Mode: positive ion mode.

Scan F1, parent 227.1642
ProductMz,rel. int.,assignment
71.049,15.8,C4H7O+ (C9H16O2 lost)
99.044,11.7,C5H7O2+ (C8H16O lost)
99.080,16.8,C6H11O+ (C7H12O2 lost)
109.101,100.0,C8H13+ (C5H10O3 lost)
110.105,9.8,
123.081,26.5,C8H11O+ (C5H12O2 lost)
127.112,29.3,C8H15O+ (C5H8O2 lost)
133.101,11.1,C10H13+ (C3H10O3 lost)
149.133,11.6,C11H17+ (C2H6O3 lost)
151.112,42.5,C10H15O+ (C3H8O2 lost)
169.122,9.7,C10H17O2+ (C3H6O lost)
173.133,9.5,C13H17+ (3 H2O lost)
191.143,13.4,C13H19O+ (2 H2O lost)
209.154,23.5,C13H21O2+ (H2O lost)
Result: Composition C13H23O3+; not identified further. (p = 1.00). Retention time: 2.8 min.

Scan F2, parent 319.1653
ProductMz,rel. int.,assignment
74.097,21.8,C4H12N+
120.081,8.4,C8H10N+ (C9H13NO4 lost)
151.039,7.2,C8H7O3+ (C9H16N2O lost)
164.071,8.2,C9H10NO2+ (C8H13NO2 lost)
177.055,8.8,C10H9O3+ (C7H14N2O lost)
246.137,20.1,C14H18N2O2+•
247.144,12.3,C14H19N2O2+ (C3H4O2 lost)
256.134,8.2,C16H18NO2+ (CH5NO2 lost)
257.165,80.7,C16H21N2O+ (CH2O3 lost)
258.168,19.0,
283.144,21.4,C17H19N2O2+ (2 H2O lost)
301.155,100.0,C17H21N2O3+ (H2O lost)
302.158,19.6,
319.165,86.0,C17H23N2O4+ precursor
Result: Ion C17H23N2O4+, likely [M+H]+ of C17H22N2O4; structure open. (p = 0.89). Retention time: 2.9 min.

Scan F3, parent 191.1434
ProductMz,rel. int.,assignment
69.070,18.0,C5H9+ (C8H10O lost)
105.070,28.7,C8H9+ (C5H10O lost)
107.086,27.0,C8H11+ (C5H8O lost)
109.101,24.4,C8H13+ (C5H6O lost)
119.086,26.2,C9H11+ (C4H8O lost)
128.020,30.1,
131.086,25.9,C10H11+ (C3H8O lost)
133.101,100.0,C10H13+ (C3H6O lost)
134.105,17.8,
135.081,49.3,C9H11O+ (C4H8 lost)
149.133,28.1,C11H17+ (C2H2O lost)
167.977,22.8,
173.133,73.1,C13H17+ (H2O lost)
191.143,92.4,C13H19O+ precursor
Result: Composition C13H19O+; not identified further. (p = 1.00). Retention time: 2.9 min.

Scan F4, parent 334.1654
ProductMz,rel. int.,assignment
107.049,29.2,C7H7O+
133.065,59.3,C9H9O+
134.068,7.1,
143.086,5.7,C11H11+ (C7H13NO5 lost)
145.065,11.0,C10H9O+ (C8H15NO4 lost)
169.101,7.2,C13H13+ (C5H11NO5 lost)
187.076,25.4,C12H11O2+ (C6H13NO3 lost)
187.112,13.9,C13H15O+ (C5H9NO4 lost)
205.086,13.0,C12H13O3+ (C6H11NO2 lost)
239.143,8.6,C17H19O+ (CH5NO4 lost)
257.154,6.6,C17H21O2+ (CH3NO3 lost)
263.107,16.4,C18H15O2+ (H9NO3 lost)
281.117,100.0,C18H17O3+ (2 H2O + NH3 lost)
282.121,23.7,
Result: Ion C18H24NO5+, likely [M+NH4]+ of C18H20O5; structure open. (p = 0.99). Retention time: 3.0 min.

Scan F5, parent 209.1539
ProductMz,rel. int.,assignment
71.049,36.7,C4H7O+ (C9H14O lost)
85.065,17.5,C5H9O+ (C8H12O lost)
93.070,19.9,C7H9+ (C6H12O2 lost)
99.044,37.8,C5H7O2+ (C8H14 lost)
107.086,19.1,C8H11+ (C5H10O2 lost)
109.101,44.8,C8H13+ (C5H8O2 lost)
121.101,18.3,C9H13+ (C4H8O2 lost)
123.081,100.0,C8H11O+ (C5H10O lost)
133.101,37.2,C10H13+ (C3H8O2 lost)
149.133,20.1,C11H17+ (C2H4O2 lost)
151.112,87.8,C10H15O+ (C3H6O lost)
173.133,19.4,C13H17+ (2 H2O lost)
191.143,20.4,C13H19O+ (H2O lost)
209.154,35.9,C13H21O2+ precursor
Result: Composition C13H21O2+; not identified further. (p = 1.00). Retention time: 2.9 min.

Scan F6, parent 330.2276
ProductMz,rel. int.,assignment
86.097,15.1,C5H12N+
99.044,18.5,C5H7O2+
149.060,14.3,C9H9O2+ (C8H23NO3 lost)
154.123,65.3,C9H16NO+ (C8H16O4 lost)
166.123,68.3,C10H16NO+ (C7H16O4 lost)
169.122,17.9,C10H17O2+ (C7H15NO3 lost)
209.118,57.8,
233.154,13.0,C15H21O2+ (C2H11NO3 lost)
249.149,15.1,C15H21O3+ (C2H11NO2 lost)
250.144,68.5,C14H20NO3+ (C3H12O2 lost)
251.164,54.1,C15H23O3+ (C2H9NO2 lost)
267.159,100.0,C15H23O4+ (C2H9NO lost)
268.154,86.5,C14H22NO4+ (C3H10O lost)
330.228,27.1,C17H32NO5+ precursor
Result: Composition C17H32NO5+; not identified further. (p = 0.91). Retention time: 3.0 min.

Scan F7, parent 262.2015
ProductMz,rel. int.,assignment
71.049,12.0,C4H7O+ (C9H21NO3 lost)
99.044,10.9,C5H7O2+ (C8H21NO2 lost)
99.080,11.6,C6H11O+ (C7H17NO3 lost)
109.101,100.0,C8H13+ (C5H15NO4 lost)
123.081,22.3,C8H11O+ (C5H17NO3 lost)
127.076,10.8,C7H11O2+ (C6H17NO2 lost)
127.112,80.6,C8H15O+ (C5H13NO3 lost)
151.112,35.9,C10H15O+ (C3H13NO3 lost)
169.122,12.2,C10H17O2+ (C3H11NO2 lost)
191.143,22.5,C13H19O+ (H9NO3 lost)
209.154,70.2,C13H21O2+ (2 H2O + NH3 lost)
210.157,10.9,
227.164,91.4,C13H23O3+ (H2O + NH3 lost)
228.168,14.9,
Result: Ion C13H28NO4+, likely [M+NH4]+ of C13H24O4; structure open. (p = 0.99). Retention time: 2.8 min.
Chance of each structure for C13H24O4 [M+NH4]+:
- CC(=O)CCC(O)C1(C)CCC(C(C)(C)O)O1: 11%
- other: 89%

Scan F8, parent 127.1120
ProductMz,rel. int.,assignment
67.055,29.4,C5H7+ (C3H8O lost)
69.070,41.5,C5H9+ (C3H6O lost)
71.049,10.4,C4H7O+ (C4H8 lost)
81.070,9.4,C6H9+ (C2H6O lost)
82.065,11.2,
84.044,3.4,
84.960,7.7,
100.024,5.8,
105.003,4.0,
108.045,3.0,
109.029,3.4,
109.101,100.0,C8H13+ (H2O lost)
110.105,9.9,
127.112,4.6,C8H15O+ precursor
Result: Composition C8H15O+; not identified further. (p = 1.00). Retention time: 2.8 min.
Chance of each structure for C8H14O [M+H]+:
- sulcatone, CC(=O)CCC=C(C)C: 17%
- 5-Octen-2-one, CCC=CCCC(C)=O: 5%
- 5-Methyl-5-hepten-2-one, CC=C(C)CCC(C)=O: 5%
- other: 73%

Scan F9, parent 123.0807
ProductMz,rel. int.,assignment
56.965,29.4,
67.055,13.3,C5H7+ (C3H4O lost)
70.013,26.7,
79.018,100.0,C5H3O+ (C3H8 lost)
79.054,5.7,C6H7+ (C2H4O lost)
81.070,11.2,C6H9+ (C2H2O lost)
82.065,7.1,
88.023,40.6,
95.049,6.3,C6H7O+ (C2H4 lost)
95.086,17.5,C7H11+ (CO lost)
96.044,5.6,
100.024,15.8,
105.070,4.7,C8H9+ (H2O lost)
123.081,60.0,C8H11O+ precursor
Result: Ion C8H11O+, likely [M+H]+ of C8H10O; structure open. (p = 0.98). Retention time: 2.8 min.

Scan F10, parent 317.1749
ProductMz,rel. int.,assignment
95.086,21.5,C7H11+
99.044,100.0,C5H7O2+
107.049,42.7,C7H7O+
133.065,24.1,C9H9O+ (C10H16O3 lost)
165.091,39.0,C10H13O2+ (C9H12O2 lost)
169.101,27.0,C13H13+ (C6H12O4 lost)
183.102,39.9,C10H15O3+ (C9H10O lost)
213.128,22.5,C15H17O+ (C4H8O3 lost)
223.133,22.8,C13H19O3+ (C6H6O lost)
229.159,21.7,C16H21O+ (C3H4O3 lost)
239.143,22.7,C17H19O+ (C2H6O3 lost)
257.154,27.5,C17H21O2+ (C2H4O2 lost)
283.154,67.0,
299.164,24.8,C19H23O3+ (H2O lost)
Result: Composition C19H25O4+; not identified further. (p = 0.98). Retention time: 3.1 min.

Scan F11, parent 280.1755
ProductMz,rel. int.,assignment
55.055,5.9,C4H7+
83.086,10.1,C6H11+ (C6H15NO6 lost)
86.097,18.9,
97.101,35.0,C7H13+ (C5H13NO6 lost)
107.086,9.2,C8H11+ (C4H15NO6 lost)
125.096,60.0,C8H13O+ (C4H13NO5 lost)
126.100,5.8,
135.081,6.5,C9H11O+ (C3H15NO5 lost)
171.102,25.8,C9H15O3+ (C3H11NO3 lost)
189.113,54.0,C9H17O4+ (C3H9NO2 lost)
227.128,100.0,C12H19O4+ (2 H2O + NH3 lost)
228.131,17.6,
245.139,80.8,C12H21O5+ (H2O + NH3 lost)
246.142,12.9,
Result: Ion C12H26NO6+, likely [M+NH4]+ of C12H22O6; structure open. (p = 0.99). Retention time: 2.9 min.

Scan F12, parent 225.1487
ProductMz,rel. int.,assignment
71.049,19.0,C4H7O+ (C9H14O2 lost)
99.044,38.4,C5H7O2+ (C8H14O lost)
107.086,12.3,C8H11+ (C5H10O3 lost)
109.101,16.6,C8H13+ (C5H8O3 lost)
121.101,12.9,C9H13+ (C4H8O3 lost)
123.081,17.3,C8H11O+ (C5H10O2 lost)
137.097,31.2,C9H13O+ (C4H8O2 lost)
149.096,25.2,C10H13O+ (C3H8O2 lost)
165.128,12.7,C11H17O+ (C2H4O2 lost)
167.107,12.8,C10H15O2+ (C3H6O lost)
189.128,15.1,C13H17O+ (2 H2O lost)
207.138,100.0,C13H19O2+ (H2O lost)
208.133,15.1,
208.142,15.1,
Result: Composition C13H21O3+; not identified further. (p = 1.00). Retention time: 3.0 min.
